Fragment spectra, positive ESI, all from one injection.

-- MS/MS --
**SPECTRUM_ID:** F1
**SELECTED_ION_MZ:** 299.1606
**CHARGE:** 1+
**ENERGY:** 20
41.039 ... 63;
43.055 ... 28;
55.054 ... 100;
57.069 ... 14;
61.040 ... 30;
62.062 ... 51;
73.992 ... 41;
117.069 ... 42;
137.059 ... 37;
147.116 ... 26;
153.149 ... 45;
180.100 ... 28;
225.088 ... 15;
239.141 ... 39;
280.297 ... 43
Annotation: The ion is C17H24NaO3+. This ion alone may not settle the call. Confidence 0.91. Retention time: 12.4 min.
Annotated peaks: 225.088 = C13H14NaO2+ | 147.116 = C11H15+ | 137.059 = C8H9O2+ | 117.069 = C9H9+ | 57.069 = C4H9+ | 55.054 = C4H7+ | 43.055 = C3H7+ | 41.039 = C3H5+

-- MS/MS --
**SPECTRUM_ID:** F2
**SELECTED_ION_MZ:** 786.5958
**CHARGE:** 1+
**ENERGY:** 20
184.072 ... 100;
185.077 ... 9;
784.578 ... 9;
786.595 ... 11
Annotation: Fragments are those of a phosphatidylcholine. Mass fits PC 36:2, C44H84NO8P, as [M+H]+. Sum composition; the individual chains are not resolved. Retention time: 12.5 min.
Annotated peaks: 786.595 = C44H85NO8P+ precursor | 184.072 = C5H15NO4P+

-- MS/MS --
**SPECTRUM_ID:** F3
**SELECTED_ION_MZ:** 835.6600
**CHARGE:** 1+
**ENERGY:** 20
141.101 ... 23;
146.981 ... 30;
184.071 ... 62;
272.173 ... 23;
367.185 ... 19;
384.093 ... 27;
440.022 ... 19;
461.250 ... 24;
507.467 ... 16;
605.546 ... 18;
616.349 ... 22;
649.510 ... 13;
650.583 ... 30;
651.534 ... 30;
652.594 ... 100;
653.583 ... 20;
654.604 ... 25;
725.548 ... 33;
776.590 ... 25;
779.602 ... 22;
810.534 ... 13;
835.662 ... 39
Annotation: [M+Na]+ of SM 42:2;O2, C47H93N2O6P. This ion alone may not settle the call. Confidence 0.92. Retention time: 12.7 min.
Annotated peaks: 835.662 = C47H93N2NaO6P+ precursor | 779.602 = C43H85N2NaO6P+ | 776.590 = C44H84NNaO6P+ | 651.534 = C39H74NO4P+• | 146.981 = C2H5NaO4P+ | 141.101 = C7H13N2O+

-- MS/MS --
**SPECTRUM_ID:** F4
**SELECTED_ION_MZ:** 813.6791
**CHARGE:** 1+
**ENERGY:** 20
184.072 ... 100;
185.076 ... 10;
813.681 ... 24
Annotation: [M+H]+ of SM 42:2;O2, C47H93N2O6P. Confidence 0.94. Retention time: 12.9 min.
Annotated peaks: 813.681 = C47H94N2O6P+ precursor | 184.072 = C5H15NO4P+

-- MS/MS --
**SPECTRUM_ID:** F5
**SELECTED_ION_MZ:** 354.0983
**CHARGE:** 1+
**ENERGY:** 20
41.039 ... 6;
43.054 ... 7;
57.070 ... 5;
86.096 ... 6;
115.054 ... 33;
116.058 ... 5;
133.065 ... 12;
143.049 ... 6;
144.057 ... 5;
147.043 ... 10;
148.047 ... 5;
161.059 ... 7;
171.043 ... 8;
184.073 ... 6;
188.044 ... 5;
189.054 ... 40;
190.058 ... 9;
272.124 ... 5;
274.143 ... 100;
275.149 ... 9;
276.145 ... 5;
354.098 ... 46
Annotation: C16H20NO6S+; most likely C16H19NO6S as [M+H]+. No structure assigned. Confidence 0.91. Retention time: 13.2 min.
Annotated peaks: 354.098 = C16H20NO6S+ precursor | 274.143 = C16H20NO3+ | 189.054 = C11H9O3+ | 171.043 = C11H7O2+ | 161.059 = C10H9O2+ | 147.043 = C9H7O2+ | 143.049 = C10H7O+ | 133.065 = C9H9O+ | 115.054 = C9H7+ | 86.096 = C5H12N+ | 57.070 = C4H9+ | 43.054 = C3H7+ | 41.039 = C3H5+

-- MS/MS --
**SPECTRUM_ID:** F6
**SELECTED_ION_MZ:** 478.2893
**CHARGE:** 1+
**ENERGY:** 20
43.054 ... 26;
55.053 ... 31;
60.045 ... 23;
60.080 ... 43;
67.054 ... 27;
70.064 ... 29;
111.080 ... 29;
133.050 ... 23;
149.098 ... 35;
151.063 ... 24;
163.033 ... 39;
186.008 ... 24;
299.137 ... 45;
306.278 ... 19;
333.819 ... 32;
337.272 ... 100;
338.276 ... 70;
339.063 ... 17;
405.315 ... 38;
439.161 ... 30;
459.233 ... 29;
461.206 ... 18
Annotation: Lipid: LPE 18:2 (C23H44NO7P, [M+H]+). Retention time: 13.5 min.
Annotated peaks: 337.272 = C21H37O3+ | 306.278 = C20H36NO+ | 111.080 = C7H11O+ | 70.064 = C4H8N+ | 67.054 = C5H7+ | 60.045 = C2H6NO+ | 55.053 = C4H7+ | 43.054 = C3H7+

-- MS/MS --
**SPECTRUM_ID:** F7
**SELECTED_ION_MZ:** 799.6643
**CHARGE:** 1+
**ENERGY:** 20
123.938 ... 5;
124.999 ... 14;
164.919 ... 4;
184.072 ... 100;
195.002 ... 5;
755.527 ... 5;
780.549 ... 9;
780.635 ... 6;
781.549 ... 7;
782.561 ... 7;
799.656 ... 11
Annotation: SM 41:2;O2, C46H91N2O6P, [M+H]+; sphingomyelin by its class-specific fragments. Retention time: 13.5 min.
Annotated peaks: 184.072 = C5H15NO4P+ | 124.999 = C2H6O4P+

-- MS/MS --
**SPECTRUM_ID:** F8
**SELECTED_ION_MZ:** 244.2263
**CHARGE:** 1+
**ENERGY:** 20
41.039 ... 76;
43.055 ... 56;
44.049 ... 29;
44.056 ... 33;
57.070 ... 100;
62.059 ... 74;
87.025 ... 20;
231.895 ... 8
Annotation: Fragments are those of a N-acylethanolamine. Mass fits NAE 12:0, C14H29NO2, as [M+H]+. Retention time: 13.7 min.
Annotated peaks: 62.059 = C2H8NO+ | 57.070 = C4H9+ | 44.049 = C2H6N+ | 41.039 = C3H5+

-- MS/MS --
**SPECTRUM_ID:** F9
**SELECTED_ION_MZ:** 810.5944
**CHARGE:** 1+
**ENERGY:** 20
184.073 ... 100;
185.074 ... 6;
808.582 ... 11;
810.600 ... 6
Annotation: C46H85NO8P+; most likely C46H84NO8P as [M+H]+. No structure assigned. Likely class: Glycerophospholipids. Confidence 0.91. Retention time: 13.9 min.
Annotated peaks: 810.600 = C46H85NO8P+ precursor | 184.073 = C5H15NO4P+

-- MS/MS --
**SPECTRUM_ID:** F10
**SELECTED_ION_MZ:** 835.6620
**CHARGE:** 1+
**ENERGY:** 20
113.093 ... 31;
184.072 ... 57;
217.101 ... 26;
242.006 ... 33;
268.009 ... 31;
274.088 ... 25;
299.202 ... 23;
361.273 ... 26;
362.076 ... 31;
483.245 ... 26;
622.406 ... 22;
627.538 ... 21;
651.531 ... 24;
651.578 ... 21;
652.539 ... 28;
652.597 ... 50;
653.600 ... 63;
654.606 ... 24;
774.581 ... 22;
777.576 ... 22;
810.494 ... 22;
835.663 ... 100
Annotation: The ion is C47H93N2NaO6P+. Likely class: Sphingolipids. This ion alone may not settle the call. Confidence 0.96. Retention time: 14.3 min.
Annotated peaks: 835.663 = C47H93N2NaO6P+ precursor | 652.597 = C42H79NNaO2+ | 217.101 = C17H13+

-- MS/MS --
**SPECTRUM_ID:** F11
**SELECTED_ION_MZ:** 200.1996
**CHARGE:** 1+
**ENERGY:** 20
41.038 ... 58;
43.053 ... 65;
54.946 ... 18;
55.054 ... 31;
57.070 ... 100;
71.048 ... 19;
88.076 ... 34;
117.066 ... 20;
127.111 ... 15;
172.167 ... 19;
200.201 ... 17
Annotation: C12H26NO+; most likely C12H25NO as [M+H]+. No structure assigned. Confidence 0.94. Retention time: 14.3 min.
Annotated peaks: 200.201 = C12H26NO+ precursor | 127.111 = C8H15O+ | 88.076 = C4H10NO+ | 71.048 = C4H7O+ | 57.070 = C4H9+ | 55.054 = C4H7+ | 43.053 = C3H7+ | 41.038 = C3H5+
Candidates for C12H25NO [M+H]+, with the chance of each: Dodecanamide, CCCCCCCCCCCC(N)=O, p=10% | none of these, p=90%

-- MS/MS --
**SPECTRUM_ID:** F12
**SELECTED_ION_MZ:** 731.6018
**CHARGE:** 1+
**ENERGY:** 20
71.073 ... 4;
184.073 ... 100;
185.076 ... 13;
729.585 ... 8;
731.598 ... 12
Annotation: SM 36:1;O2, C41H83N2O6P, [M+H]+; sphingomyelin by its class-specific fragments. Retention time: 14.4 min.
Annotated peaks: 731.598 = C41H84N2O6P+ precursor | 184.073 = C5H15NO4P+

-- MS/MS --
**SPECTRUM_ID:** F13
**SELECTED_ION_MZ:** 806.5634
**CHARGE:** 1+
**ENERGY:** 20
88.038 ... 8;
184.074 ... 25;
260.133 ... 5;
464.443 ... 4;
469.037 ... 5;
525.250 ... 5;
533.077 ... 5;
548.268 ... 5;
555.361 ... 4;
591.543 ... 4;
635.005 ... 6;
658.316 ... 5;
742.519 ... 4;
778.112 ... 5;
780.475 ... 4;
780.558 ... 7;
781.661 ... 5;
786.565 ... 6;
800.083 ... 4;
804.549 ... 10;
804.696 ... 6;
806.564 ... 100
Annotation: PC 38:6, C46H80NO8P, [M+H]+; phosphatidylcholine by its class-specific fragments. Retention time: 14.4 min.
Annotated peaks: 806.564 = C46H81NO8P+ precursor | 464.443 = C30H58NO2+ | 184.074 = C12H10NO+ | 88.038 = C3H6NO2+

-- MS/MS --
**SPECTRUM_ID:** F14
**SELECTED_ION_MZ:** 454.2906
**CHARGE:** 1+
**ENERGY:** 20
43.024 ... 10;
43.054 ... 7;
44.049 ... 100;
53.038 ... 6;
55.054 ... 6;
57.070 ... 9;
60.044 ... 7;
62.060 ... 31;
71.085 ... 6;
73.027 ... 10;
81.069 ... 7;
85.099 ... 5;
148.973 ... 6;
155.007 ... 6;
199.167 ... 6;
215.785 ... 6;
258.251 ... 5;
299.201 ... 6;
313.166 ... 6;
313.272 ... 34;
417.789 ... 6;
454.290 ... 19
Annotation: [M+H]+ of LPE 16:0, C21H44NO7P (rule-based lipid annotation). Retention time: 14.4 min.
Annotated peaks: 454.290 = C21H45NO7P+ precursor | 313.272 = C19H37O3+ | 81.069 = C6H9+ | 73.027 = C3H5O2+ | 71.085 = C5H11+ | 62.060 = C2H8NO+ | 60.044 = C2H6NO+ | 57.070 = C4H9+ | 55.054 = C4H7+ | 53.038 = C4H5+ | 44.049 = C2H6N+ | 43.054 = C3H7+

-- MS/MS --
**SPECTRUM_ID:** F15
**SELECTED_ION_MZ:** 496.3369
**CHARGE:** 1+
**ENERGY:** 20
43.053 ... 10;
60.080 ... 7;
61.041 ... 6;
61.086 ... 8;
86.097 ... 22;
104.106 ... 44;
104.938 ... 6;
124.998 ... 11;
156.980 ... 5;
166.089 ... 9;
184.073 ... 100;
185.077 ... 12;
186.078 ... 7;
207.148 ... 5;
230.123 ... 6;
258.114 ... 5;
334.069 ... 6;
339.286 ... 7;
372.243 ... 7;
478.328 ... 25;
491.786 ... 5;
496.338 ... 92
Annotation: lysophosphatidylcholine; LPC 16:0; C24H50NO7P; [M+H]+. Retention time: 14.5 min.
Annotated peaks: 496.338 = C24H51NO7P+ precursor | 478.328 = C24H49NO6P+ | 184.073 = C5H15NO4P+ | 104.106 = C5H14NO+ | 86.097 = C5H12N+ | 60.080 = C3H10N+

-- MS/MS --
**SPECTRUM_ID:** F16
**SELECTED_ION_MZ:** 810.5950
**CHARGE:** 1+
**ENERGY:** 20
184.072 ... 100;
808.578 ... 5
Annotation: phosphatidylcholine; PC 38:4; C46H84NO8P; [M+H]+. Only the total of carbons and double bonds is known. Retention time: 14.7 min.
Annotated peaks: 184.072 = C5H15NO4P+

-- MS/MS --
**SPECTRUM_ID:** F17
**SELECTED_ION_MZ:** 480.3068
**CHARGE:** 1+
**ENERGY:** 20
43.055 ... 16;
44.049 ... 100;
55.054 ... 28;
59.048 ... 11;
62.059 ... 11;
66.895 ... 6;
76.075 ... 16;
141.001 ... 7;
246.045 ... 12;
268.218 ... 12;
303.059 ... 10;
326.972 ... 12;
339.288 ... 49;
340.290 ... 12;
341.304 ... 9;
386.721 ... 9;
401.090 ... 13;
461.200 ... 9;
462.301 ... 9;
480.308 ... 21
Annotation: Lipid: LPE 18:1 (C23H46NO7P, [M+H]+). Retention time: 14.8 min.
Annotated peaks: 480.308 = C23H47NO7P+ precursor | 341.304 = C21H41O3+ | 339.288 = C21H39O3+ | 76.075 = C3H10NO+ | 62.059 = C2H8NO+ | 59.048 = C3H7O+ | 55.054 = C4H7+ | 44.049 = C2H6N+ | 43.055 = C3H7+

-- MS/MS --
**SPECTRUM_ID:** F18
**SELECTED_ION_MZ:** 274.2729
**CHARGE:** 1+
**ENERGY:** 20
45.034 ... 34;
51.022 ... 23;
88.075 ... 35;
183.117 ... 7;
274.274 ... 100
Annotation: The ion is C16H36NO2+. Confidence 1.00. Retention time: 14.9 min.
Annotated peaks: 274.274 = C16H36NO2+ precursor | 88.075 = C4H10NO+ | 51.022 = C4H3+ | 45.034 = C2H5O+
Candidates for C16H32O2 [M+NH4]+, with the chance of each: Palmitic acid, CCCCCCCCCCCCCCCC(=O)O, p=26% | Methyl pentadecanoate, CCCCCCCCCCCCCCC(=O)OC, p=3% | none of these, p=71%

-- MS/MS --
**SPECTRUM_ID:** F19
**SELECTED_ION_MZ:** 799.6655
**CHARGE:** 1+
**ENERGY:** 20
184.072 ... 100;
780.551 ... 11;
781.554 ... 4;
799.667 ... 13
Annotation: [M+H]+ of SM 41:2;O2, C46H91N2O6P. Confidence 0.95. Retention time: 15.0 min.
Annotated peaks: 799.667 = C46H92N2O6P+ precursor | 184.072 = C5H15NO4P+

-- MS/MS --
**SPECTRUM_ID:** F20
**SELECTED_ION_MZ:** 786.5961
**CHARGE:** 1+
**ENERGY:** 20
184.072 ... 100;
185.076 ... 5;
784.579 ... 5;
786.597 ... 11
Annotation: The ion is C44H85NO8P+. Likely class: Glycerophospholipids. Confidence 1.00. Retention time: 15.2 min.
Annotated peaks: 786.597 = C44H85NO8P+ precursor | 184.072 = C5H15NO4P+

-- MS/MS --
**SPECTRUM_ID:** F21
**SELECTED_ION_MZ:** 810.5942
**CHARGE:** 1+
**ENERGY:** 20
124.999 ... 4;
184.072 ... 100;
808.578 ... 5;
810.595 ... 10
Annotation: C46H85NO8P+; most likely C46H84NO8P as [M+H]+. No structure assigned. Likely class: Glycerophospholipids. Confidence 0.92. Retention time: 15.3 min.
Annotated peaks: 810.595 = C46H85NO8P+ precursor | 184.072 = C5H15NO4P+ | 124.999 = C2H6O4P+

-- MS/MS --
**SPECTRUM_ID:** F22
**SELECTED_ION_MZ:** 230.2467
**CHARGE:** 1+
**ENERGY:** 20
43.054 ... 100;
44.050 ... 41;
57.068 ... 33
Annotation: The ion is C14H32NO+. Possibly formed in the source. Confidence 1.00. Retention time: 15.3 min.
Annotated peaks: 44.050 = C2H6N+ | 43.054 = C3H7+

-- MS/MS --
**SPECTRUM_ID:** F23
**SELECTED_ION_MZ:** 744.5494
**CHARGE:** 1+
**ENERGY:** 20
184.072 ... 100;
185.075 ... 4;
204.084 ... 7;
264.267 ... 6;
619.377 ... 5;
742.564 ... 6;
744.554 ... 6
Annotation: The ion is C41H79NO8P+. Likely class: Glycerophospholipids. Confidence 1.00. Retention time: 15.4 min.
Annotated peaks: 744.554 = C41H79NO8P+ precursor | 264.267 = C18H34N+ | 184.072 = C5H15NO4P+

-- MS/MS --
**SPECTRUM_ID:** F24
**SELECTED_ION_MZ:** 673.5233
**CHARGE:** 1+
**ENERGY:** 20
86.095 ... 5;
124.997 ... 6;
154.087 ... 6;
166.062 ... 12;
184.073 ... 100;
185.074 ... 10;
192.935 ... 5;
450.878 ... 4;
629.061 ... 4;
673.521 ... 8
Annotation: Fragments are those of a sphingomyelin. Mass fits SM 32:2;O2, C37H73N2O6P, as [M+H]+. Retention time: 15.5 min.
Annotated peaks: 673.521 = C37H74N2O6P+ precursor | 184.073 = C5H15NO4P+ | 166.062 = C5H13NO3P+ | 154.087 = C8H12NO2+ | 124.997 = C4HN2O3+

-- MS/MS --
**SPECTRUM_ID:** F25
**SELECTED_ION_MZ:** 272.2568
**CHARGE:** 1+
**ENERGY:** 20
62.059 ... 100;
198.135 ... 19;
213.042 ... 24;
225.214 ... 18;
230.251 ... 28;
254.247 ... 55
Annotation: Level 3: NAE 14:0 | C16H33NO2 | [M+H]+. Retention time: 15.6 min.
Annotated peaks: 254.247 = C16H32NO+ | 62.059 = C2H8NO+

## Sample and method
Organism or sample type: Homo sapiens
Instrument: Bruker TIMS tof MS
Study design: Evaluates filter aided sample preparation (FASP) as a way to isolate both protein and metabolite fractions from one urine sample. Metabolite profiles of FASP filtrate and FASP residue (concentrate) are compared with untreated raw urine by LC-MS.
Material: urine
Extract: FASP residue (concentrate)
Run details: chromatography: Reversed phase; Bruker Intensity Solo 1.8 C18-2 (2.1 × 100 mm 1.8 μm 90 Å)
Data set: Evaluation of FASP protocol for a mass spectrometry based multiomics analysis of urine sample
